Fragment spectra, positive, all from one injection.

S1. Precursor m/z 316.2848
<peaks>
  <peak mz="88.0747" y="34" ann="C4H10NO+"/>
  <peak mz="106.0856" y="92" ann="C4H12NO2+"/>
  <peak mz="107.0883" y="4"/>
  <peak mz="255.2329" y="19"/>
  <peak mz="256.2360" y="4"/>
  <peak mz="298.2739" y="8" ann="C18H36NO2+ loss of H2O"/>
  <peak mz="316.2847" y="100" ann="precursor"/>
</peaks>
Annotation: Ion formula C18H38NO3+; adduct and structure open. Observed at 5.8 min.

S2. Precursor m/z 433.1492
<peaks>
  <peak mz="96.0974" y="2"/>
  <peak mz="106.0873" y="2"/>
  <peak mz="119.0845" y="3" ann="C9H11+"/>
  <peak mz="139.1078" y="2"/>
  <peak mz="183.1154" y="2"/>
  <peak mz="184.0367" y="2"/>
  <peak mz="194.0499" y="2"/>
  <peak mz="205.0843" y="2"/>
  <peak mz="217.0846" y="2"/>
  <peak mz="227.1294" y="2"/>
  <peak mz="247.0532" y="2"/>
  <peak mz="263.0474" y="2"/>
  <peak mz="283.1599" y="2"/>
  <peak mz="307.0938" y="2"/>
  <peak mz="319.1839" y="2"/>
  <peak mz="325.0551" y="2"/>
  <peak mz="345.0549" y="2"/>
  <peak mz="360.0776" y="3"/>
  <peak mz="373.0548" y="4"/>
  <peak mz="374.1912" y="2"/>
  <peak mz="385.0890" y="5" ann="C20H17O8+ loss of C2H8O"/>
  <peak mz="400.1180" y="2"/>
  <peak mz="403.1019" y="50" ann="C20H19O9+ loss of C2H6"/>
  <peak mz="404.1075" y="11"/>
  <peak mz="417.0191" y="2"/>
  <peak mz="417.1138" y="3"/>
  <peak mz="417.2793" y="2"/>
  <peak mz="418.1313" y="7"/>
  <peak mz="419.1302" y="2"/>
  <peak mz="421.6873" y="2"/>
  <peak mz="430.2749" y="2"/>
  <peak mz="431.1316" y="4"/>
  <peak mz="431.1656" y="2"/>
  <peak mz="431.2040" y="3"/>
  <peak mz="431.2421" y="8"/>
  <peak mz="433.1505" y="100" ann="precursor"/>
</peaks>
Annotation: Ion C22H25O9+, likely [M+H]+ of C22H24O9; structure open. Observed at 4.7 min.
Structure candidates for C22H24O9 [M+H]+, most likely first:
- Agecorynin C, COc1cc(OC)c(-c2cc(=O)c3c(OC)c(OC)c(OC)c(OC)c3o2)cc1OC, p=0.20
- other, p=0.80

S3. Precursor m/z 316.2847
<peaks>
  <peak mz="88.0743" y="23"/>
  <peak mz="106.0854" y="93" ann="C4H12NO2+"/>
  <peak mz="107.0892" y="4"/>
  <peak mz="255.2312" y="18" ann="C16H31O2+ loss of C2H7NO"/>
  <peak mz="256.2365" y="3"/>
  <peak mz="298.2732" y="5" ann="C18H36NO2+ loss of H2O"/>
  <peak mz="316.2847" y="100" ann="precursor"/>
</peaks>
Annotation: Ion formula C18H38NO3+; adduct and structure open. Likely class: Fatty Acyls. Observed at 5.7 min.

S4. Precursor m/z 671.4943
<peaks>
  <peak mz="85.1001" y="11" ann="C6H13+"/>
  <peak mz="87.0423" y="4"/>
  <peak mz="89.0592" y="72" ann="C4H9O2+"/>
  <peak mz="99.1149" y="3"/>
  <peak mz="111.1168" y="6" ann="C8H15+"/>
  <peak mz="113.1355" y="4"/>
  <peak mz="117.0899" y="11" ann="C6H13O2+"/>
  <peak mz="131.0712" y="5"/>
  <peak mz="133.0852" y="82" ann="C6H13O3+"/>
  <peak mz="134.0872" y="8"/>
  <peak mz="161.1182" y="3"/>
  <peak mz="169.1957" y="12"/>
  <peak mz="175.0970" y="6"/>
  <peak mz="177.1115" y="50" ann="C8H17O4+"/>
  <peak mz="178.1139" y="8"/>
  <peak mz="213.2218" y="16"/>
  <peak mz="221.1385" y="27" ann="C10H21O5+"/>
  <peak mz="257.2469" y="34" ann="C16H33O2+"/>
  <peak mz="258.2500" y="7"/>
  <peak mz="265.1633" y="16" ann="C12H25O6+"/>
  <peak mz="266.1711" y="4"/>
  <peak mz="301.2738" y="20" ann="C18H37O3+"/>
  <peak mz="302.2804" y="4"/>
  <peak mz="309.1844" y="9" ann="C21H25O2+"/>
  <peak mz="345.3000" y="5" ann="C20H41O4+"/>
  <peak mz="353.2176" y="8"/>
  <peak mz="363.2129" y="8"/>
  <peak mz="397.2466" y="4"/>
  <peak mz="503.3048" y="18" ann="C22H47O12+ loss of C12H24"/>
  <peak mz="539.4222" y="4"/>
  <peak mz="627.4663" y="5" ann="C32H67O11+ loss of C2H4O"/>
  <peak mz="636.3951" y="5"/>
  <peak mz="637.3601" y="8"/>
  <peak mz="668.4109" y="4"/>
  <peak mz="669.4005" y="5"/>
  <peak mz="671.4916" y="100" ann="precursor"/>
</peaks>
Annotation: Ion C34H71O12+, likely [M+H]+ of C34H70O12; structure open. Observed at 6.4 min.
Structure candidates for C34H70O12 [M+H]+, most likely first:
- CCCCCCCCCCCCOCCOCCOCCOCCOCCOCCOCCOCCOCCOCCOCCO, p=0.45
- other, p=0.55

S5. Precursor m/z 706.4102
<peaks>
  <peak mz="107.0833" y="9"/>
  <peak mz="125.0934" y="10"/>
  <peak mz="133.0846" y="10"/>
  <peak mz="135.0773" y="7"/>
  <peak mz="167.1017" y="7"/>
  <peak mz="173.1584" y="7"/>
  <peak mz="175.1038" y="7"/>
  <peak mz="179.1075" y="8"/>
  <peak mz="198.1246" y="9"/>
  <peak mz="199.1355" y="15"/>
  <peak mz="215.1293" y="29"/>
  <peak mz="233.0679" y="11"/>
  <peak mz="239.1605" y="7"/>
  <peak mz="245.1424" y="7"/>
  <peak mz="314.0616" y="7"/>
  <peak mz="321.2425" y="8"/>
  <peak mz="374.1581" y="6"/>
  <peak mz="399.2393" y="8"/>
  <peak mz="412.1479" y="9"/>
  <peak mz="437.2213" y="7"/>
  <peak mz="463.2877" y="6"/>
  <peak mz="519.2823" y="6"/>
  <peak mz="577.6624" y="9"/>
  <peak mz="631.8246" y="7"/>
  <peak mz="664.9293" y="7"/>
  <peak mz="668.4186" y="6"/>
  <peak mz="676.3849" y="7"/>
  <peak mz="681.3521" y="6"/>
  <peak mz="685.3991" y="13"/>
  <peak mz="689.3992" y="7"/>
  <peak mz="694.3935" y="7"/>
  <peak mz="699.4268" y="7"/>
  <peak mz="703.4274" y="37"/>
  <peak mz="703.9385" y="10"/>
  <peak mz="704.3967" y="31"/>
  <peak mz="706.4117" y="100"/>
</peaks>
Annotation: Unknown. Observed at 5.0 min.

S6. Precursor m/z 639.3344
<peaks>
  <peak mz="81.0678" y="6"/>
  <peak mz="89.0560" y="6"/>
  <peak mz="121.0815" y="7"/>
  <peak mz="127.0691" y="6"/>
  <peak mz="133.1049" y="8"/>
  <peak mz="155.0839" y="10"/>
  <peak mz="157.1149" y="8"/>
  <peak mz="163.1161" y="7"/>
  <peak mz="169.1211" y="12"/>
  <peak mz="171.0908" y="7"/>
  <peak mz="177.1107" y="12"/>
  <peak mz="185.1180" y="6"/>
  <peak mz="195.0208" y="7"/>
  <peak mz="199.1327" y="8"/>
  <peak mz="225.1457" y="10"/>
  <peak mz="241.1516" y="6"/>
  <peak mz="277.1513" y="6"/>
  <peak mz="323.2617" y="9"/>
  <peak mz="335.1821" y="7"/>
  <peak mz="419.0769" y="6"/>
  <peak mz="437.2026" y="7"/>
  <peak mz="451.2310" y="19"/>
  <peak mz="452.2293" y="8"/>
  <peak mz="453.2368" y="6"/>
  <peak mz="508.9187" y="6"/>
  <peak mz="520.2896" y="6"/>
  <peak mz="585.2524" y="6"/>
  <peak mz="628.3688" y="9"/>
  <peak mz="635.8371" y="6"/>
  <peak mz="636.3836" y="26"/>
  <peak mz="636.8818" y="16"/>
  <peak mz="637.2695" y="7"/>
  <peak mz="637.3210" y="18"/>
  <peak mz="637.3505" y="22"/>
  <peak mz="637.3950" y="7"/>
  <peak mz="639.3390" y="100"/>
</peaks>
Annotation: Unknown. Observed at 5.2 min.

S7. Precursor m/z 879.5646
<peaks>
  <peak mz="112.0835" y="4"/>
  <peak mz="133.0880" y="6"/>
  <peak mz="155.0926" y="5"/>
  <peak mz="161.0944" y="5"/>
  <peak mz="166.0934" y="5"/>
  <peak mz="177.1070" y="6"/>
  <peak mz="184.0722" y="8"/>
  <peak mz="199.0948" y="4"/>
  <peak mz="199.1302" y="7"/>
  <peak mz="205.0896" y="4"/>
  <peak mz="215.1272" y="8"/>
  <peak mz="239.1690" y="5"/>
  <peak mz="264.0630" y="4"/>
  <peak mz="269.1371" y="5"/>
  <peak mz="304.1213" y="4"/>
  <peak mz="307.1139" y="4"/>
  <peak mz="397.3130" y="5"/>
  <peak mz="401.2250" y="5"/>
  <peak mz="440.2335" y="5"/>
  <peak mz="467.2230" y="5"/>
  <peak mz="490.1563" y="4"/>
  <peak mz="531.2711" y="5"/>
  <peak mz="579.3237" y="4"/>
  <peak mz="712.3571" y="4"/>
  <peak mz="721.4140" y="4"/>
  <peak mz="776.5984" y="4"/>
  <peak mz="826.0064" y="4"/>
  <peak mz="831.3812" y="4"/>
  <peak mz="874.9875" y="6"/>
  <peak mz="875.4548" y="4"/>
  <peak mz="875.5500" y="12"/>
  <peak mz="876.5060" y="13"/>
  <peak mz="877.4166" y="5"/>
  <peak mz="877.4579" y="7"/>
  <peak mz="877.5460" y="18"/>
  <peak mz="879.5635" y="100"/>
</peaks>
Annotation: No annotation. Observed at 5.7 min.

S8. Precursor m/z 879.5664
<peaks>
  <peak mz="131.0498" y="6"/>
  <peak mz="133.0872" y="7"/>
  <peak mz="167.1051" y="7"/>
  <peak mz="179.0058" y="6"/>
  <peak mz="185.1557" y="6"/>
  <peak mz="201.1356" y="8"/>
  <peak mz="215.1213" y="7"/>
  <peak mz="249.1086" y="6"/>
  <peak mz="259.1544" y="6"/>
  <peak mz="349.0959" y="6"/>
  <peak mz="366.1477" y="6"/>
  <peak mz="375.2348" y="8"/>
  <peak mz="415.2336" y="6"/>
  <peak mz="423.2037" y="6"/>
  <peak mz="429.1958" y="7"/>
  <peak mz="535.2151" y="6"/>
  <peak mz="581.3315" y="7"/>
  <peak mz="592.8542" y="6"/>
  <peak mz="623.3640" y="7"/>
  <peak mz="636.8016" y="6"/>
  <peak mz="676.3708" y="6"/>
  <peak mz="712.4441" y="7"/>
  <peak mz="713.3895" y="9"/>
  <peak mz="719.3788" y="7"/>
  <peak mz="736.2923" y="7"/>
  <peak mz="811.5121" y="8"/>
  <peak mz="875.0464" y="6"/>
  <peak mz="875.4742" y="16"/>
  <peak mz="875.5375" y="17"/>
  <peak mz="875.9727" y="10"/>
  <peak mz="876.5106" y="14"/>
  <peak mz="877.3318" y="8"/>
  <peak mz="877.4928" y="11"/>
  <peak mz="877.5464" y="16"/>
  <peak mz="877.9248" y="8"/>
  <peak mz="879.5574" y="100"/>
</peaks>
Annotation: Unassigned. Observed at 5.7 min.
